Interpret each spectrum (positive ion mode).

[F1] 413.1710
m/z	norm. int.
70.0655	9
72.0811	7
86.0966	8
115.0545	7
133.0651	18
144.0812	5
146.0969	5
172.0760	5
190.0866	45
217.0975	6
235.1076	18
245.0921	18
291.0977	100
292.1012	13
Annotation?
C22H25N2O6+; most likely C22H24N2O6 as [M+H]+. No structure assigned. Class: Carboxylic acids and derivatives. Observed at 164 s.
Peak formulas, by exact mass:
291.0977: C14H15N2O5+
245.0921: C13H13N2O3+
235.1076: C12H15N2O3+
217.0975: C12H13N2O2+
190.0866: C11H12NO2+
172.0760: C11H10NO+
146.0969: C10H12N+
144.0812: C10H10N+
133.0651: C9H9O+
115.0545: C9H7+
86.0966: C5H12N+
72.0811: C4H10N+
70.0655: C4H8N+
Ranked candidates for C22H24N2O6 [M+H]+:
O=C(O)CN1C(=O)C(NC(CC(O)c2ccccc2)C(=O)O)CCc2ccccc21 (in silico) (0.19)
other (0.81)

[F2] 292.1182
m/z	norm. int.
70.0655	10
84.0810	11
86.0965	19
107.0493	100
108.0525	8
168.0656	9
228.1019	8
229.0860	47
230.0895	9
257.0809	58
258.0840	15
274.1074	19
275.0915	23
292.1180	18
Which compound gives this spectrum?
The ion is C15H18NO5+. Observed at 145 s.
Peak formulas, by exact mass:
292.1180: C15H18NO5+ (precursor)
275.0915: C15H15O5+
274.1074: C15H16NO4+
257.0809: C15H13O4+
229.0860: C14H13O3+
228.1019: C14H14NO2+
168.0656: C8H10NO3+
107.0493: C7H7O+
86.0965: C5H12N+
84.0810: C5H10N+
70.0655: C4H8N+

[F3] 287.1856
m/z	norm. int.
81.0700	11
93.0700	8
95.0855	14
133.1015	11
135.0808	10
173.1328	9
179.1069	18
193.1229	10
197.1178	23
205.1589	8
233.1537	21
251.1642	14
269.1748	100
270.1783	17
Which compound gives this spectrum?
C15H27O5+; most likely C15H26O5 as [M+H]+. No structure assigned. Observed at 156 s.
Peak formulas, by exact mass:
269.1748: C15H25O4+
251.1642: C15H23O3+
233.1537: C15H21O2+
205.1589: C14H21O+
197.1178: C11H17O3+
193.1229: C12H17O2+
173.1328: C13H17+
135.0808: C9H11O+
133.1015: C10H13+
95.0855: C7H11+
93.0700: C7H9+
81.0700: C6H9+

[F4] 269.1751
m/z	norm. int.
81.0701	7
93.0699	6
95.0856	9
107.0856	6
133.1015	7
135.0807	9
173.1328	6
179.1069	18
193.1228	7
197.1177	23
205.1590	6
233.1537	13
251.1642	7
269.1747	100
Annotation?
The ion is C15H25O4+. Observed at 154 s.
Peak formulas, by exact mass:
269.1747: C15H25O4+ (precursor)
251.1642: C15H23O3+
233.1537: C15H21O2+
205.1590: C14H21O+
197.1177: C11H17O3+
193.1228: C12H17O2+
179.1069: C11H15O2+
173.1328: C13H17+
135.0807: C9H11O+
133.1015: C10H13+
107.0856: C8H11+
95.0856: C7H11+
93.0699: C7H9+
81.0701: C6H9+

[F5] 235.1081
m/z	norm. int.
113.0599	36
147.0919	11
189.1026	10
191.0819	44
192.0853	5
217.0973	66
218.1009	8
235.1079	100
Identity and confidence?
The ion is C12H15N2O3+. Observed at 165 s.
Peak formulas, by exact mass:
235.1079: C12H15N2O3+ (precursor)
217.0973: C12H13N2O2+
191.0819: C10H11N2O2+
189.1026: C11H13N2O+
147.0919: C9H11N2+
113.0599: C6H9O2+

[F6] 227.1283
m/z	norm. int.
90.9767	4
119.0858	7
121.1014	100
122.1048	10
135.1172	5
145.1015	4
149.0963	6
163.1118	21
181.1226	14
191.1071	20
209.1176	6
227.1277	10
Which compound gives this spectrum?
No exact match. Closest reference: 2-Methyl-3-methoxy-4-phenylbutyric acid, COC(Cc1ccccc1)C(C)C(=O)O ([M+H]+ 209.1172), shifted by +18.0106 (+H2O). That gives C12H19O4+. The formula is firmer than the structure. Observed at 155 s.
Peak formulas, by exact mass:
227.1277: C12H19O4+ (precursor)
209.1176: C12H17O3+
191.1071: C12H15O2+
181.1226: C11H17O2+
163.1118: C11H15O+
149.0963: C10H13O+
145.1015: C11H13+
135.1172: C10H15+
121.1014: C9H13+
119.0858: C9H11+

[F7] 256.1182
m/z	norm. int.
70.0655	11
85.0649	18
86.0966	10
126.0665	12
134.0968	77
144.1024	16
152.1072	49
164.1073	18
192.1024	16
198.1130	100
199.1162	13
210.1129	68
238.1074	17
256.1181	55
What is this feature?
C12H18NO5+; most likely C12H17NO5 as [M+H]+. No structure assigned. Observed at 157 s.
Peak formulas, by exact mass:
256.1181: C12H18NO5+ (precursor)
238.1074: C12H16NO4+
210.1129: C11H16NO3+
198.1130: C10H16NO3+
192.1024: C11H14NO2+
164.1073: C10H14NO+
152.1072: C9H14NO+
144.1024: C7H14NO2+
134.0968: C9H12N+
86.0966: C5H12N+
85.0649: C5H9O+
70.0655: C4H8N+

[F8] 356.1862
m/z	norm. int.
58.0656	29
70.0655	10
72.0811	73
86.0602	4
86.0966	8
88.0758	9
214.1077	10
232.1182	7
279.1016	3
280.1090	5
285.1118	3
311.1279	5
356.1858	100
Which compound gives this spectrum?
The ion is C21H26NO4+. Observed at 149 s.
Peak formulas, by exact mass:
356.1858: C21H26NO4+ (precursor)
311.1279: C19H19O4+
285.1118: C17H17O4+
279.1016: C18H15O3+
214.1077: C10H16NO4+
88.0758: C4H10NO+
86.0966: C5H12N+
86.0602: C4H8NO+
72.0811: C4H10N+
70.0655: C4H8N+
58.0656: C3H8N+

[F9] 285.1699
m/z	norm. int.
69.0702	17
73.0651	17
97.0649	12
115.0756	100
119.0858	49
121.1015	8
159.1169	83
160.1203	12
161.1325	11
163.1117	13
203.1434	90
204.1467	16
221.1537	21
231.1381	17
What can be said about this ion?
The ion is C15H25O5+. Observed at 169 s.
Peak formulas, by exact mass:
231.1381: C15H19O2+
221.1537: C14H21O2+
203.1434: C14H19O+
163.1117: C11H15O+
161.1325: C12H17+
159.1169: C12H15+
121.1015: C9H13+
119.0858: C9H11+
115.0756: C6H11O2+
97.0649: C6H9O+
73.0651: C4H9O+
69.0702: C5H9+

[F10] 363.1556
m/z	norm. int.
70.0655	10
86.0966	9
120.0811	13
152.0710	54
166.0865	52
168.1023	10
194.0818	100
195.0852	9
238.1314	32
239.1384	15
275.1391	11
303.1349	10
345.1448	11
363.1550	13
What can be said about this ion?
C18H23N2O6+; most likely C18H22N2O6 as [M+H]+. No structure assigned. Observed at 165 s.
Peak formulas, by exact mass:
363.1550: C18H23N2O6+ (precursor)
345.1448: C18H21N2O5+
303.1349: C16H19N2O4+
275.1391: C15H19N2O3+
239.1384: C12H19N2O3+
238.1314: C12H18N2O3+•
194.0818: C10H12NO3+
168.1023: C9H14NO2+
166.0865: C9H12NO2+
152.0710: C8H10NO2+
120.0811: C8H10N+
86.0966: C5H12N+
70.0655: C4H8N+

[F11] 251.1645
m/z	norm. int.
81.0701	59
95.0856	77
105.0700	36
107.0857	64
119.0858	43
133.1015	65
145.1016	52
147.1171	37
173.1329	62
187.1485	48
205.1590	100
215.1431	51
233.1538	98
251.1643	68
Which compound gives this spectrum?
The ion is C15H23O3+. Observed at 155 s.
Peak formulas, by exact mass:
251.1643: C15H23O3+ (precursor)
233.1538: C15H21O2+
215.1431: C15H19O+
205.1590: C14H21O+
187.1485: C14H19+
173.1329: C13H17+
147.1171: C11H15+
145.1016: C11H13+
133.1015: C10H13+
119.0858: C9H11+
107.0857: C8H11+
105.0700: C8H9+
95.0856: C7H11+
81.0701: C6H9+

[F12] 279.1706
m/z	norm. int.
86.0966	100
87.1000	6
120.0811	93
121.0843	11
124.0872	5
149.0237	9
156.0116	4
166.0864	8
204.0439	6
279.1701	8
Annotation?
Tentative: H-Leu-Phe-OH (C15H22N2O3, [M+H]+), CC(C)CC(N)C(=O)NC(Cc1ccccc1)C(=O)O, or a close isomer. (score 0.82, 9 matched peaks). Observed at 155 s.
Peak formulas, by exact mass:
279.1701: C15H23N2O3+ (precursor)
166.0864: C9H12NO2+
149.0237: C8H5O3+
120.0811: C8H10N+
86.0966: C5H12N+

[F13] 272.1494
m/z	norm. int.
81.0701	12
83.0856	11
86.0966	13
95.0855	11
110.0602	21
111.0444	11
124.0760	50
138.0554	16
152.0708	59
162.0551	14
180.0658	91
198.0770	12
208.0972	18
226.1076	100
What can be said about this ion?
C13H22NO5+; most likely C13H21NO5 as [M+H]+. No structure assigned. Observed at 163 s.
Peak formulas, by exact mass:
226.1076: C11H16NO4+
208.0972: C11H14NO3+
198.0770: C9H12NO4+
152.0708: C8H10NO2+
138.0554: C7H8NO2+
124.0760: C7H10NO+
111.0444: C6H7O2+
110.0602: C6H8NO+
95.0855: C7H11+
86.0966: C5H12N+
83.0856: C6H11+
81.0701: C6H9+

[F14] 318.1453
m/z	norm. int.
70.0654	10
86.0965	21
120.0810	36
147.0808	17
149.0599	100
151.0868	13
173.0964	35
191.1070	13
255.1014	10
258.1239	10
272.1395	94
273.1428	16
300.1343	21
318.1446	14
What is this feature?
The ion is C16H20N3O4+. Observed at 153 s.
Peak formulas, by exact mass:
318.1446: C16H20N3O4+ (precursor)
300.1343: C16H18N3O3+
272.1395: C15H18N3O2+
258.1239: C14H16N3O2+
191.1070: C12H15O2+
173.0964: C12H13O+
151.0868: C8H11N2O+
149.0599: C9H9O2+
147.0808: C10H11O+
120.0810: C8H10N+
86.0965: C5H12N+
70.0654: C4H8N+

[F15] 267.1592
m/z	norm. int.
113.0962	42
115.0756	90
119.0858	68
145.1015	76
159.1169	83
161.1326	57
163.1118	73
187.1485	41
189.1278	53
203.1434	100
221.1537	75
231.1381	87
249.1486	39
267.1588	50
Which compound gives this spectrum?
The ion is C15H23O4+. Observed at 168 s.
Peak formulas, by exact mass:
267.1588: C15H23O4+ (precursor)
249.1486: C15H21O3+
231.1381: C15H19O2+
221.1537: C14H21O2+
203.1434: C14H19O+
189.1278: C13H17O+
187.1485: C14H19+
163.1118: C11H15O+
161.1326: C12H17+
159.1169: C12H15+
145.1015: C11H13+
119.0858: C9H11+
115.0756: C6H11O2+
113.0962: C7H13O+

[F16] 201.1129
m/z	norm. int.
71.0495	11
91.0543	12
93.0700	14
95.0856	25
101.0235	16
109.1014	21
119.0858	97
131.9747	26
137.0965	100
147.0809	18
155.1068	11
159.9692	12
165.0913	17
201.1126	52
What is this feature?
The ion is C10H17O4+. Observed at 147 s.
Peak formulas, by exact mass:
201.1126: C10H17O4+ (precursor)
165.0913: C10H13O2+
155.1068: C9H15O2+
147.0809: C10H11O+
137.0965: C9H13O+
119.0858: C9H11+
109.1014: C8H13+
101.0235: C4H5O3+
95.0856: C7H11+
93.0700: C7H9+
91.0543: C7H7+
71.0495: C4H7O+

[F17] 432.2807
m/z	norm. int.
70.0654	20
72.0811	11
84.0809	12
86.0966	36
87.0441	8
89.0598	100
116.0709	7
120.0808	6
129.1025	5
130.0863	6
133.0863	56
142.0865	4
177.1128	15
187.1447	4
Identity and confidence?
The ion is C18H42NO10+. Observed at 151 s.
Peak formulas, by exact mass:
177.1128: C8H17O4+
133.0863: C6H13O3+
89.0598: C4H9O2+
87.0441: C4H7O2+

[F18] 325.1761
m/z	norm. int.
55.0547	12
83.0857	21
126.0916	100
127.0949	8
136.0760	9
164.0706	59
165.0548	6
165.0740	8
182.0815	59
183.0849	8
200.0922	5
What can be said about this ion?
Best ion formula, uncertain: C16H25N2O5+. Observed at 163 s.
Peak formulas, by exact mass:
200.0922: C9H14NO4+
182.0815: C9H12NO3+
165.0548: C9H9O3+
164.0706: C9H10NO2+
136.0760: C8H10NO+
126.0916: C7H12NO+
83.0857: C6H11+
55.0547: C4H7+

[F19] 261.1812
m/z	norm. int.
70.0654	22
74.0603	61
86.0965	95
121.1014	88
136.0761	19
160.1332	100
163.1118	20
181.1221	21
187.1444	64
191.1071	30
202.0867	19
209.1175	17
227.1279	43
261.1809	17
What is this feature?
The ion is C12H25N2O4+. Observed at 158 s.
Peak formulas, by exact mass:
261.1809: C12H25N2O4+ (precursor)
187.1444: C9H19N2O2+
181.1221: C11H17O2+
163.1118: C11H15O+
160.1332: C8H18NO2+
136.0761: C8H10NO+
121.1014: C9H13+
86.0965: C5H12N+
74.0603: C3H8NO+
70.0654: C4H8N+

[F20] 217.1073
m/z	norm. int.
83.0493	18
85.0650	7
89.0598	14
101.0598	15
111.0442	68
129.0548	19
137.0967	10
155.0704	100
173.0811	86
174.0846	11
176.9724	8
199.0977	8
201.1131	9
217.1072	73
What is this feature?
The ion is C10H17O5+. Observed at 162 s.
Peak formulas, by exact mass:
217.1072: C10H17O5+ (precursor)
199.0977: C10H15O4+
173.0811: C8H13O4+
155.0704: C8H11O3+
137.0967: C9H13O+
129.0548: C6H9O3+
111.0442: C6H7O2+
101.0598: C5H9O2+
89.0598: C4H9O2+
85.0650: C5H9O+
83.0493: C5H7O+
